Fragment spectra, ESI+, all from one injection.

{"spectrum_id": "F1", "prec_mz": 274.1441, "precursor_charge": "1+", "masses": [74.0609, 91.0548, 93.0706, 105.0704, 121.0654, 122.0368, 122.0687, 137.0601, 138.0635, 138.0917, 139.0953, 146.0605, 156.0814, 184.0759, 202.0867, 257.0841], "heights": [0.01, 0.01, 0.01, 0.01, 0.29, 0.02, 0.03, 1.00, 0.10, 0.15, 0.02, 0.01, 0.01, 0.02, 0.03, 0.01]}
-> Ion C16H20NO3+, likely [M+H]+ of C16H19NO3; structure open. Eluted at 7.2 min.
Peaks:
- 138.0917 C8H12NO+
- 137.0601 C8H9O2+
- 121.0654 C8H9O+

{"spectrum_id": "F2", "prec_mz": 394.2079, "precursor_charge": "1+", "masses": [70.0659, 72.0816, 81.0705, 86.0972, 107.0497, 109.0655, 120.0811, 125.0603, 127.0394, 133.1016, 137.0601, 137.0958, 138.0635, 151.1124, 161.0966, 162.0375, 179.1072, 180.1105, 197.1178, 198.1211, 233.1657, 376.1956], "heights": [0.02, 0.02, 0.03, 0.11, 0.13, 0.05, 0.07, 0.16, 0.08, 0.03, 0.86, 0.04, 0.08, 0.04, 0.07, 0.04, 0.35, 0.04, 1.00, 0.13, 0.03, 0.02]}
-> The ion is C17H32NO9+. Eluted at 7.0 min.
Peaks:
- 197.1178 C11H17O3+
- 179.1072 C11H15O2+
- 161.0966 C11H13O+
- 137.0601 C8H9O2+
- 127.0394 C6H7O3+
- 125.0603 C7H9O2+
- 109.0655 C7H9O+
- 107.0497 C7H7O+

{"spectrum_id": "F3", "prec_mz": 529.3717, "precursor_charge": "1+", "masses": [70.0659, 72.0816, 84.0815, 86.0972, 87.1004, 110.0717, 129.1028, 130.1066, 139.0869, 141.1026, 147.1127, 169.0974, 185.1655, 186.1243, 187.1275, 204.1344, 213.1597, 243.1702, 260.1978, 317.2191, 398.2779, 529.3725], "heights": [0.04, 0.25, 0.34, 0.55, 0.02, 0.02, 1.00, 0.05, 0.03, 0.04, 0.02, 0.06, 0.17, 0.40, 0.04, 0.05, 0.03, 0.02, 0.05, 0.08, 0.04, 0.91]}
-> Ion C25H49N6O6+, likely [M+H]+ of C25H48N6O6; structure open. Likely class: Carboxylic acids and derivatives. Eluted at 7.2 min.
Peaks:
- 529.3725 precursor
- 317.2191 C14H29N4O4+
- 260.1978 C12H26N3O3+
- 186.1243 C8H16N3O2+
- 185.1655 C10H21N2O+
- 169.0974 C8H13N2O2+
- 141.1026 C7H13N2O+
- 129.1028 C6H13N2O+
- 86.0972 C5H12N+
- 84.0815 C5H10N+
- 72.0816 C4H10N+
- 70.0659 C4H8N+

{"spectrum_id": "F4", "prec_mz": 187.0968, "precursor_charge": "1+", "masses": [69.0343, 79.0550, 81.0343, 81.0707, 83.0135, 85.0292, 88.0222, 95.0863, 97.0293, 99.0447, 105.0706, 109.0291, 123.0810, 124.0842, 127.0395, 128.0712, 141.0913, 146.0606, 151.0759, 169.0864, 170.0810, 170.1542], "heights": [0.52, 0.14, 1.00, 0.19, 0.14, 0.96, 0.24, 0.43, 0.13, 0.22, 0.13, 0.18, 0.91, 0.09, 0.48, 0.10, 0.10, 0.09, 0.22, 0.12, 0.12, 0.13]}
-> The ion is C9H15O4+. Eluted at 7.1 min.
Peaks:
- 169.0864 C9H13O3+ loss of H2O
- 151.0759 C9H11O2+ loss of 2 H2O
- 141.0913 C8H13O2+ loss of CH2O2
- 127.0395 C6H7O3+ loss of C3H8O
- 123.0810 C8H11O+ loss of CH2O2 + H2O
- 109.0291 C6H5O2+ loss of C3H10O2
- 105.0706 C8H9+ loss of CH6O4
- 99.0447 C5H7O2+ loss of C4H8O2
- 97.0293 C5H5O2+ loss of C4H10O2
- 95.0863 C7H11+ loss of C2H4O4
- 85.0292 C4H5O2+
- 83.0135 C4H3O2+
- 81.0707 C6H9+
- 81.0343 C5H5O+
- 79.0550 C6H7+
- 69.0343 C4H5O+

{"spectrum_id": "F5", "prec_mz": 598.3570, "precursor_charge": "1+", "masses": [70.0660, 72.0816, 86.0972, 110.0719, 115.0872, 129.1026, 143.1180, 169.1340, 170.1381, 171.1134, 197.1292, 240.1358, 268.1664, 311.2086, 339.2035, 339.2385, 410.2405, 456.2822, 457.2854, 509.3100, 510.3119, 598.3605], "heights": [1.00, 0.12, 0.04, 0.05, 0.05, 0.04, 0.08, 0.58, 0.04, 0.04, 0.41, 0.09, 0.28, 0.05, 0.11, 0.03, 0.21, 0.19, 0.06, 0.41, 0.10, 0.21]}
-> Ion C27H48N7O8+, likely [M+H]+ of C27H47N7O8; structure open. Eluted at 7.0 min.
Peaks:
- 598.3605 precursor
- 509.3100 C24H41N6O6+ loss of C3H7NO2
- 268.1664 C13H22N3O3+
- 240.1358 C11H18N3O3+
- 197.1292 C10H17N2O2+
- 169.1340 C9H17N2O+
- 143.1180 C7H15N2O+
- 115.0872 C5H11N2O+
- 110.0719 C5H8N3+
- 72.0816 C4H10N+
- 70.0660 C4H8N+

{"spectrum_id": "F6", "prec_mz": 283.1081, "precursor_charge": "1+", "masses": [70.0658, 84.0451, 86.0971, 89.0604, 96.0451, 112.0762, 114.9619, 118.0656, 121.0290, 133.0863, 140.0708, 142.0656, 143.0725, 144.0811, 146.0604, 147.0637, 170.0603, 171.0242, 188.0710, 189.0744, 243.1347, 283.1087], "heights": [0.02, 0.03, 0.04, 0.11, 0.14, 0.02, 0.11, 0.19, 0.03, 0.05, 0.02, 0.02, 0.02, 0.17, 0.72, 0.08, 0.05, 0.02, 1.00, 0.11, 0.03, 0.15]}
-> The ion is C16H15N2O3+. Eluted at 7.3 min.
Possible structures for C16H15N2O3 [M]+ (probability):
- O=C(O)C(Cc1c[nH]c2ccccc12)[n+]1cccc(O)c1 (in silico) (23%)
- other (77%)
Peaks:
- 283.1087 precursor
- 188.0710 C11H10NO2+ loss of C5H5NO
- 170.0603 C11H8NO+
- 146.0604 C9H8NO+
- 144.0811 C10H10N+
- 118.0656 C8H8N+
- 96.0451 C5H6NO+

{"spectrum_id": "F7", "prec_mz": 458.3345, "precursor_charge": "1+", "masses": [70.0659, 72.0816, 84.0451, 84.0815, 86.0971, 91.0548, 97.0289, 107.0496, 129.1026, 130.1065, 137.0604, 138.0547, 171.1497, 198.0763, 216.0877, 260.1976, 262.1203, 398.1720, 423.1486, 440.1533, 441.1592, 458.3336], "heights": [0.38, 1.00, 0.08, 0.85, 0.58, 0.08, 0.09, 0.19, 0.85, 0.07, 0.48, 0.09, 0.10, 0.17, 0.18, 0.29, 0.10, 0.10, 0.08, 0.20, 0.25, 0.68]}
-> Ion C22H44N5O5+, likely [M+H]+ of C22H43N5O5; structure open. Eluted at 7.1 min.
Peaks:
- 458.3336 precursor
- 260.1976 C12H26N3O3+
- 216.0877 C9H14NO5+
- 198.0763 C9H12NO4+
- 171.1497 C9H19N2O+
- 137.0604 C8H9O2+
- 129.1026 C6H13N2O+
- 107.0496 C7H7O+
- 97.0289 C5H5O2+
- 91.0548 C7H7+
- 86.0971 C5H12N+
- 84.0815 C5H10N+
- 84.0451 C4H6NO+
- 72.0816 C4H10N+
- 70.0659 C4H8N+

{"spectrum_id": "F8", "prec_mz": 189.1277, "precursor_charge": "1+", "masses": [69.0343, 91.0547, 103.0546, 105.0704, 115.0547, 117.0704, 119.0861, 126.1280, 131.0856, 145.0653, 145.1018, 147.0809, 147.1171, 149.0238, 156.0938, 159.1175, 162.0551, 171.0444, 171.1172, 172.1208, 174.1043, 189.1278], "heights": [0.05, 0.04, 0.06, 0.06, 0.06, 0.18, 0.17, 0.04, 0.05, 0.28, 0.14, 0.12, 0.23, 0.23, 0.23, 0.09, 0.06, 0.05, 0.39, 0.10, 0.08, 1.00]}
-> The ion is C13H17O+. Eluted at 7.1 min.
Peaks:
- 189.1278 precursor
- 174.1043 C12H14O+•
- 171.1172 C13H15+ loss of H2O
- 159.1175 C12H15+ loss of CH2O
- 156.0938 C12H12+•
- 147.1171 C11H15+ loss of C2H2O
- 147.0809 C10H11O+ loss of C3H6
- 145.1018 C11H13+ loss of C2H4O
- 145.0653 C10H9O+ loss of C3H8
- 131.0856 C10H11+ loss of C3H6O
- 119.0861 C9H11+ loss of C4H6O
- 117.0704 C9H9+ loss of C4H8O
- 115.0547 C9H7+ loss of C4H10O
- 105.0704 C8H9+ loss of C5H8O
- 103.0546 C8H7+ loss of C5H10O
- 91.0547 C7H7+ loss of C6H10O
- 69.0343 C4H5O+

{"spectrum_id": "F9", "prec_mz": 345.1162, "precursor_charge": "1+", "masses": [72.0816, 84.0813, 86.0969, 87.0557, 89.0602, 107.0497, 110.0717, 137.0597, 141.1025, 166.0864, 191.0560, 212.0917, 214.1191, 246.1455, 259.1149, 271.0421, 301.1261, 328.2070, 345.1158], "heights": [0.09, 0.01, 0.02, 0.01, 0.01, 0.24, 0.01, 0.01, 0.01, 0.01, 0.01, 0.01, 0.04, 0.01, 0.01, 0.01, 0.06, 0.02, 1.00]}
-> Ion C13H22NaO9+, likely [M+Na]+ of C13H22O9; structure open. This ion alone may not settle the call. Eluted at 7.1 min.
Peaks:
- 345.1158 precursor
- 137.0597 C8H9O2+
- 107.0497 C7H7O+
- 89.0602 C4H9O2+

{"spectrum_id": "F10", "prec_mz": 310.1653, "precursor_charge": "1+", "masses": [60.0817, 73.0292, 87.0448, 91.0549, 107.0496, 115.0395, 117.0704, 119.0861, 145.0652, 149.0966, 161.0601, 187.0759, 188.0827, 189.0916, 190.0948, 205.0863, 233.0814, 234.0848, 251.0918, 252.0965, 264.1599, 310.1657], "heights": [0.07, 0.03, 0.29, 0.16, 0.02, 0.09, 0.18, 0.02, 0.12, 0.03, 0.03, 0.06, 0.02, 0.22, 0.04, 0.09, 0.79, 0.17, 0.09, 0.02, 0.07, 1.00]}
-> The ion is C16H24NO5+. Eluted at 7.2 min.
Peaks:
- 310.1657 precursor
- 264.1599 C15H22NO3+ loss of CH2O2
- 251.0918 C13H15O5+ loss of C3H9N
- 233.0814 C13H13O4+ loss of C3H11NO
- 205.0863 C12H13O3+
- 189.0916 C12H13O2+
- 145.0652 C10H9O+
- 117.0704 C9H9+
- 115.0395 C5H7O3+
- 91.0549 C7H7+
- 87.0448 C4H7O2+
- 60.0817 C3H10N+

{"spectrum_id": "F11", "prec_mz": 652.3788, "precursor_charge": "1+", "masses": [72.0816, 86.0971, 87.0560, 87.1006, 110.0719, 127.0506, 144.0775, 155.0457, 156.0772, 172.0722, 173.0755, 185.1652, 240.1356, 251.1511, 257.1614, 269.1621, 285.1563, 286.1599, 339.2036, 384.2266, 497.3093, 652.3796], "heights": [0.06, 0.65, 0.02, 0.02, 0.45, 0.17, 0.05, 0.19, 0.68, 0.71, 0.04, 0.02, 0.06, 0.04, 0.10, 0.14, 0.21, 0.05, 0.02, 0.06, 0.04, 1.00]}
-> Ion C29H50N9O8+, likely [M+H]+ of C29H49N9O8; structure open. Eluted at 7.1 min.
Peaks:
- 652.3796 precursor
- 269.1621 C12H21N4O3+
- 257.1614 C11H21N4O3+
- 240.1356 C11H18N3O3+
- 172.0722 C6H10N3O3+
- 156.0772 C6H10N3O2+
- 155.0457 C6H7N2O3+
- 144.0775 C5H10N3O2+
- 127.0506 C5H7N2O2+
- 110.0719 C5H8N3+
- 86.0971 C5H12N+
- 72.0816 C4H10N+

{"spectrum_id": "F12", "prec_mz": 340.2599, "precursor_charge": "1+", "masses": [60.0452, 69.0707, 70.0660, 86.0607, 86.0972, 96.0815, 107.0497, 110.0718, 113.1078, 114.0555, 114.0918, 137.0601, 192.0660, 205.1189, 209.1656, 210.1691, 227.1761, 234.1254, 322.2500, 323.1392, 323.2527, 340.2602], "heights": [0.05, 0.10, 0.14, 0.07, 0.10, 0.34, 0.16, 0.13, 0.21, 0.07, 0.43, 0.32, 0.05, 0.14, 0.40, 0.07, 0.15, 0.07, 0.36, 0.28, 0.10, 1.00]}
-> Ion C18H34N3O3+, likely [M+H]+ of C18H33N3O3; structure open. Eluted at 7.3 min.
Possible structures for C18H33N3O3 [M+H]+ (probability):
- O=C1CCCCCNC(=O)CCCCCNC(=O)CCCCCN1 (14%)
- other (86%)
Peaks:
- 340.2602 precursor
- 322.2500 C18H32N3O2+ loss of H2O
- 227.1761 C12H23N2O2+
- 209.1656 C12H21N2O+
- 137.0601 C8H9O2+
- 114.0918 C6H12NO+
- 114.0555 C5H8NO2+
- 113.1078 C6H13N2+
- 110.0718 C5H8N3+
- 107.0497 C7H7O+
- 96.0815 C6H10N+
- 86.0972 C5H12N+
- 86.0607 C4H8NO+
- 70.0660 C4H8N+
- 69.0707 C5H9+
- 60.0452 C2H6NO+

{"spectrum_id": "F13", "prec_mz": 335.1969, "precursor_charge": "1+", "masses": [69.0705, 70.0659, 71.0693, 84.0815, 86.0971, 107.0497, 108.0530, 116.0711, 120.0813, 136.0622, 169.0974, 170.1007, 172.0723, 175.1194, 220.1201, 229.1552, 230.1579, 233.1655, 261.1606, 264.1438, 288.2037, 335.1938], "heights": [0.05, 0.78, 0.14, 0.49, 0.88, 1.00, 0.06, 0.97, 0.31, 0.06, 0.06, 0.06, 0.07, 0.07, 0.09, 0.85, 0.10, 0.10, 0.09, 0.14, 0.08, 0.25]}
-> Ion C18H27N2O4+, likely [M+H]+ of C18H26N2O4; structure open. Eluted at 7.3 min.
Peaks:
- 261.1606 C15H21N2O2+ loss of C3H6O2
- 233.1655 C14H21N2O+
- 229.1552 C11H21N2O3+
- 169.0974 C8H13N2O2+
- 120.0813 C8H10N+
- 116.0711 C5H10NO2+
- 107.0497 C7H7O+
- 86.0971 C5H12N+
- 84.0815 C5H10N+
- 70.0659 C4H8N+
- 69.0705 C5H9+

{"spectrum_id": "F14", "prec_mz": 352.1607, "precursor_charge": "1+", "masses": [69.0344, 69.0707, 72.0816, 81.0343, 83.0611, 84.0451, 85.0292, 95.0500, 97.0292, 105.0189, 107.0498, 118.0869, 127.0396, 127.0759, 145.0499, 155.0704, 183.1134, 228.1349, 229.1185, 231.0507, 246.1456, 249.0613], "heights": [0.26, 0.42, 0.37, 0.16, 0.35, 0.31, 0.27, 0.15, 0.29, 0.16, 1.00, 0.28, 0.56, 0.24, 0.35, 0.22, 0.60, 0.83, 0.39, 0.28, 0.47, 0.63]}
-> The ion is C14H26NO9+. Eluted at 7.2 min.
Peaks:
- 249.0613 C9H13O8+
- 155.0704 C8H11O3+
- 145.0499 C6H9O4+
- 127.0759 C7H11O2+
- 127.0396 C6H7O3+
- 107.0498 C7H7O+
- 105.0189 C3H5O4+
- 97.0292 C5H5O2+
- 95.0500 C6H7O+
- 85.0292 C4H5O2+
- 81.0343 C5H5O+
- 69.0707 C5H9+
- 69.0344 C4H5O+

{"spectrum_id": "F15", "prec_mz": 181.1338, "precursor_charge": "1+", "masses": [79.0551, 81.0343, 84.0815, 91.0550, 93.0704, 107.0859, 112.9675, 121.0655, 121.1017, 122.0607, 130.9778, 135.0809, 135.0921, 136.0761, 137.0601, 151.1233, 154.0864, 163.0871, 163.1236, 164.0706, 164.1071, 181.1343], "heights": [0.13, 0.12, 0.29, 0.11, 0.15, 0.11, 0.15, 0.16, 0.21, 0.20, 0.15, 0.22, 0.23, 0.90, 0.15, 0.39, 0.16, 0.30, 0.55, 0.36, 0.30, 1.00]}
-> The ion is C10H17N2O+. Eluted at 7.0 min.
Peaks:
- 181.1343 precursor
- 164.1071 C10H14NO+ loss of NH3
- 163.1236 C10H15N2+ loss of H2O
- 151.1233 C9H15N2+ loss of CH2O
- 136.0761 C8H10NO+ loss of C2H7N
- 135.0921 C8H11N2+ loss of C2H6O
- 135.0809 C9H11O+ loss of CH6N2
- 122.0607 C7H8NO+ loss of C3H9N
- 121.1017 C9H13+ loss of CH4N2O
- 121.0655 C8H9O+ loss of C2H8N2
- 107.0859 C8H11+ loss of C2H6N2O
- 93.0704 C7H9+ loss of C3H8N2O
- 91.0550 C7H7+ loss of C3H10N2O
- 84.0815 C5H10N+ loss of C5H7NO
- 81.0343 C5H5O+
- 79.0551 C6H7+

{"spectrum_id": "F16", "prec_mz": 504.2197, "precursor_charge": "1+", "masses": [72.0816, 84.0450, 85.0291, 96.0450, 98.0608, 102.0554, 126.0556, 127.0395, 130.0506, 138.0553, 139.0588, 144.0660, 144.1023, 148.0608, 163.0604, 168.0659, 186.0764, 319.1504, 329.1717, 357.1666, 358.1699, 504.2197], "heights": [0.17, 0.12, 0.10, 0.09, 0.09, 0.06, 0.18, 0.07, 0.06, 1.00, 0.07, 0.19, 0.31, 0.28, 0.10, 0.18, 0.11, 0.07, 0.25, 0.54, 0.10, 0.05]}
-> Ion C21H34N3O11+, likely [M+H]+ of C21H33N3O11; structure open. Eluted at 7.2 min.
Possible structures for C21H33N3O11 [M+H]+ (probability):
- CC(=O)NC1C2OCC(O2)C(O)C1OC(C)C(=O)NC(C(=O)NC(CCC(=O)O)C(=O)O)C(C)C (in silico) (14%)
- other (86%)
Peaks:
- 504.2197 precursor
- 357.1666 C16H25N2O7+
- 329.1717 C15H25N2O6+
- 186.0764 C8H12NO4+
- 168.0659 C8H10NO3+
- 163.0604 C6H11O5+
- 148.0608 C5H10NO4+
- 144.1023 C7H14NO2+
- 144.0660 C6H10NO3+
- 138.0553 C7H8NO2+
- 130.0506 C5H8NO3+
- 127.0395 C6H7O3+
- 126.0556 C6H8NO2+
- 102.0554 C4H8NO2+
- 98.0608 C5H8NO+
- 96.0450 C5H6NO+
- 85.0291 C4H5O2+
- 84.0450 C4H6NO+
- 72.0816 C4H10N+

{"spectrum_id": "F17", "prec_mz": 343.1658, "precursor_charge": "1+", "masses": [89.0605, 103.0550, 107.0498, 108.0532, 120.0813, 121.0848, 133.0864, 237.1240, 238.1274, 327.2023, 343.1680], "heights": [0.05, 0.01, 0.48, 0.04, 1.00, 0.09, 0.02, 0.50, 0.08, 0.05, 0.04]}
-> Ion C19H23N2O4+, likely [M+H]+ of C19H22N2O4; structure open. Likely class: Carboxylic acids and derivatives. Eluted at 7.1 min.
Peaks:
- 343.1680 precursor
- 237.1240 C12H17N2O3+
- 120.0813 C8H10N+
- 107.0498 C7H7O+

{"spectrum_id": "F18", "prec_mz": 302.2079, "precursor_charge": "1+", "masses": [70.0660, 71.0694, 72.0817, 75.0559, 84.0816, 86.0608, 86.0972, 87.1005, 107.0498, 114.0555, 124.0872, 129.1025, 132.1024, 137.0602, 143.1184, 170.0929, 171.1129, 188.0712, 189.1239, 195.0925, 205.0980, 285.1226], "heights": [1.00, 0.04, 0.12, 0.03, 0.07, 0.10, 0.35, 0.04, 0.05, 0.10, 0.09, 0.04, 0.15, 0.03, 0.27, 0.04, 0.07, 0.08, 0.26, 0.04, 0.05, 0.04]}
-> Ion C14H28N3O4+, likely [M+H]+ of C14H27N3O4; structure open. Eluted at 7.1 min.
Peaks:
- 189.1239 C8H17N2O3+
- 171.1129 C8H15N2O2+
- 143.1184 C7H15N2O+
- 132.1024 C6H14NO2+
- 129.1025 C6H13N2O+
- 124.0872 C6H10N3+
- 114.0555 C5H8NO2+
- 107.0498 C7H7O+
- 86.0972 C5H12N+
- 86.0608 C4H8NO+
- 84.0816 C5H10N+
- 72.0817 C4H10N+
- 70.0660 C4H8N+

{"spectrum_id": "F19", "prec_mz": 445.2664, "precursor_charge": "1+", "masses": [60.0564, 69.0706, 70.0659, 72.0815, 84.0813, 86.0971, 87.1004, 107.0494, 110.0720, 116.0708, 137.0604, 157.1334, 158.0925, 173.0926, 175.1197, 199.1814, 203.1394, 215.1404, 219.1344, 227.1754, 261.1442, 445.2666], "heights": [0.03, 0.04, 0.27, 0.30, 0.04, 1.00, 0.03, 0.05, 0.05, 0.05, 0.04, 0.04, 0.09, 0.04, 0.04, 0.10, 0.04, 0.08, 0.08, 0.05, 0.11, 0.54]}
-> Ion C20H37N4O7+, likely [M+H]+ of C20H36N4O7; structure open. Eluted at 7.3 min.
Peaks:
- 445.2666 precursor
- 219.1344 C9H19N2O4+
- 215.1404 C10H19N2O3+
- 199.1814 C11H23N2O+
- 175.1197 C6H15N4O2+
- 173.0926 C7H13N2O3+
- 158.0925 C6H12N3O2+
- 157.1334 C8H17N2O+
- 116.0708 C5H10NO2+
- 110.0720 C5H8N3+
- 107.0494 C7H7O+
- 86.0971 C5H12N+
- 84.0813 C5H10N+
- 72.0815 C4H10N+
- 70.0659 C4H8N+

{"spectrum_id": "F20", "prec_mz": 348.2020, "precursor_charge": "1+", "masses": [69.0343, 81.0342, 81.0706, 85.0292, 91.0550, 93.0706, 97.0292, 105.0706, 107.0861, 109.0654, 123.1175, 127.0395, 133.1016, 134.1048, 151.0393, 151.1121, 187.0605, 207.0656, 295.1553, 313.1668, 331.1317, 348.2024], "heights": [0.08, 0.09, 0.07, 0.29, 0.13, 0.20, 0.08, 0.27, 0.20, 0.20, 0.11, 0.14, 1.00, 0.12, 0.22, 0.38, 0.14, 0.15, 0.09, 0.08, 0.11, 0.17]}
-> Ion C16H30NO7+, likely [M+NH4]+ of C16H26O7; structure open. Likely class: Prenol lipids. Eluted at 7.3 min.
Peaks:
- 348.2024 precursor
- 313.1668 C16H25O6+ loss of H2O + NH3
- 295.1553 C16H23O5+ loss of 2 H2O + NH3
- 187.0605 C8H11O5+
- 151.1121 C10H15O+
- 151.0393 C8H7O3+
- 133.1016 C10H13+
- 127.0395 C6H7O3+
- 123.1175 C9H15+
- 109.0654 C7H9O+
- 107.0861 C8H11+
- 105.0706 C8H9+
- 97.0292 C5H5O2+
- 93.0706 C7H9+
- 91.0550 C7H7+
- 85.0292 C4H5O2+
- 81.0706 C6H9+
- 81.0342 C5H5O+
- 69.0343 C4H5O+

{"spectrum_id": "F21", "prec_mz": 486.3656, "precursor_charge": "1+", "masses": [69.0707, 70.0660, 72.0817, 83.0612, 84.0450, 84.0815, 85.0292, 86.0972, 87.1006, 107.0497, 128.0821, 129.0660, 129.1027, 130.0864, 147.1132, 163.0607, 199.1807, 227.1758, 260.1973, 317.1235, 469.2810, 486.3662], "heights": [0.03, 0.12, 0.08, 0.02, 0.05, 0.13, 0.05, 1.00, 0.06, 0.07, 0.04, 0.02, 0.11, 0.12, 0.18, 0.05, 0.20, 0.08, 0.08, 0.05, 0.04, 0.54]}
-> Ion C24H48N5O5+, likely [M+H]+ of C24H47N5O5; structure open. Eluted at 7.0 min.
Possible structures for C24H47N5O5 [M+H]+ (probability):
- CCC(C)C(N)C(=O)NC(C(=O)NC(C(=O)NC(CCCCN)C(=O)O)C(C)CC)C(C)CC (in silico) (8%)
- CCC(C)C(N)C(=O)NC(C(=O)NC(CC(C)C)C(=O)NC(CCCCN)C(=O)O)C(C)CC (in silico) (3%)
- other (89%)
Peaks:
- 486.3662 precursor
- 260.1973 C12H26N3O3+
- 227.1758 C12H23N2O2+
- 199.1807 C11H23N2O+
- 163.0607 C6H11O5+
- 147.1132 C6H15N2O2+
- 130.0864 C6H12NO2+
- 129.1027 C6H13N2O+
- 107.0497 C7H7O+
- 86.0972 C5H12N+
- 85.0292 C4H5O2+
- 84.0815 C5H10N+
- 84.0450 C4H6NO+
- 72.0817 C4H10N+
- 70.0660 C4H8N+

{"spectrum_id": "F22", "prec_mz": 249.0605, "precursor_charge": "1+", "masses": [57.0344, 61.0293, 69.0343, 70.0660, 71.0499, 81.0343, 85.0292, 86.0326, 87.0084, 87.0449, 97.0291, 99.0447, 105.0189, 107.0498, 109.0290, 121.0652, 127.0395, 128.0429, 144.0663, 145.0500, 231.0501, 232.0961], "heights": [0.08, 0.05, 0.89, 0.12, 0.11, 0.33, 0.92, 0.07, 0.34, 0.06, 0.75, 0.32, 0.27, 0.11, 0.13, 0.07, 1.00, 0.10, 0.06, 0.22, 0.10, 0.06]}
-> Precursor ion composition C9H13O8+; no structure assigned. Eluted at 7.2 min.
Peaks:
- 145.0500 C6H9O4+
- 127.0395 C6H7O3+
- 109.0290 C6H5O2+
- 107.0498 C7H7O+
- 105.0189 C3H5O4+
- 99.0447 C5H7O2+
- 97.0291 C5H5O2+
- 87.0449 C4H7O2+
- 87.0084 C3H3O3+
- 85.0292 C4H5O2+
- 81.0343 C5H5O+
- 71.0499 C4H7O+
- 69.0343 C4H5O+
- 61.0293 C2H5O2+
- 57.0344 C3H5O+

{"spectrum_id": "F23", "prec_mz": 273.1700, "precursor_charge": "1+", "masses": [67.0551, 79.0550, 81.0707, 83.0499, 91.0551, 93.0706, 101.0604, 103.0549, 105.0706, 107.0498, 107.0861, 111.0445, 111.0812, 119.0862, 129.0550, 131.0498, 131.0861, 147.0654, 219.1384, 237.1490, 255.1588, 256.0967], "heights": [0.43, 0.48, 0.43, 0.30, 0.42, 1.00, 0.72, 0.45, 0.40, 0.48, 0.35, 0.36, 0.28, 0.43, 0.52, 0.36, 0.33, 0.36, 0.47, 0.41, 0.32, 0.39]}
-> Ion formula probably C14H25O5+. Eluted at 7.0 min.
Peaks:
- 237.1490 C14H21O3+ loss of 2 H2O
- 219.1384 C14H19O2+ loss of 3 H2O
- 147.0654 C6H11O4+
- 131.0861 C10H11+
- 131.0498 C9H7O+
- 129.0550 C6H9O3+
- 119.0862 C9H11+
- 111.0812 C7H11O+
- 111.0445 C6H7O2+
- 107.0861 C8H11+
- 107.0498 C7H7O+
- 105.0706 C8H9+
- 103.0549 C8H7+
- 101.0604 C5H9O2+
- 93.0706 C7H9+
- 91.0551 C7H7+
- 83.0499 C5H7O+
- 81.0707 C6H9+
- 79.0550 C6H7+
- 67.0551 C5H7+

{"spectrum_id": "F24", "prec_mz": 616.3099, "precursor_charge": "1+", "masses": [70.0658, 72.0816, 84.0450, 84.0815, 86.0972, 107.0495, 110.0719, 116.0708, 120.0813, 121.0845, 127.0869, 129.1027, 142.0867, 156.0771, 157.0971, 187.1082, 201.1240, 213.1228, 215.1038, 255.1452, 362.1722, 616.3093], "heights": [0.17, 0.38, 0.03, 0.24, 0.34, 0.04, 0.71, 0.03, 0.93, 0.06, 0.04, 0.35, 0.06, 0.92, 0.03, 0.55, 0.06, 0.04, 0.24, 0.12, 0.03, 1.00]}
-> Ion C29H42N7O8+, likely [M+H]+ of C29H41N7O8; structure open. Eluted at 7.3 min.
Peaks:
- 616.3093 precursor
- 255.1452 C10H23O7+
- 215.1038 C9H15N2O4+
- 201.1240 C9H17N2O3+
- 187.1082 C8H15N2O3+
- 156.0771 C6H10N3O2+
- 142.0867 C7H12NO2+
- 129.1027 C6H13N2O+
- 127.0869 C6H11N2O+
- 120.0813 C8H10N+
- 110.0719 C5H8N3+
- 107.0495 C7H7O+
- 86.0972 C5H12N+
- 84.0815 C5H10N+
- 72.0816 C4H10N+
- 70.0658 C4H8N+

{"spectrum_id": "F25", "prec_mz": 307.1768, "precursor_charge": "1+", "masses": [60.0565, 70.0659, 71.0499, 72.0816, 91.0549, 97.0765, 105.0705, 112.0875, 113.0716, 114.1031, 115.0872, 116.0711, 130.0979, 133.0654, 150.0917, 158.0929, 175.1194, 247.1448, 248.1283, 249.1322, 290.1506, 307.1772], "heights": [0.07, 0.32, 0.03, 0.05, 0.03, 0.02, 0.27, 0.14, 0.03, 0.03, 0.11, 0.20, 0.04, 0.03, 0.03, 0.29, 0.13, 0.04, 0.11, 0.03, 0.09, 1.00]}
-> Ion C15H23N4O3+, likely [M+H]+ of C15H22N4O3; structure open. Eluted at 7.4 min.
Peaks:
- 307.1772 precursor
- 290.1506 C15H20N3O3+ loss of NH3
- 248.1283 C12H16N4O2+•
- 247.1448 C14H19N2O2+ loss of CH4N2O
- 175.1194 C6H15N4O2+
- 158.0929 C6H12N3O2+
- 150.0917 C9H12NO+
- 133.0654 C9H9O+
- 130.0979 C5H12N3O+
- 116.0711 C5H10NO2+
- 115.0872 C5H11N2O+
- 114.1031 C5H12N3+
- 113.0716 C5H9N2O+
- 112.0875 C5H10N3+
- 105.0705 C8H9+
- 97.0765 C5H9N2+
- 91.0549 C7H7+
- 72.0816 C4H10N+
- 71.0499 C4H7O+
- 70.0659 C4H8N+

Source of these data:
Species: Cyrtopodium glutiniferum
MS platform: Q Exactive Plus
Preparation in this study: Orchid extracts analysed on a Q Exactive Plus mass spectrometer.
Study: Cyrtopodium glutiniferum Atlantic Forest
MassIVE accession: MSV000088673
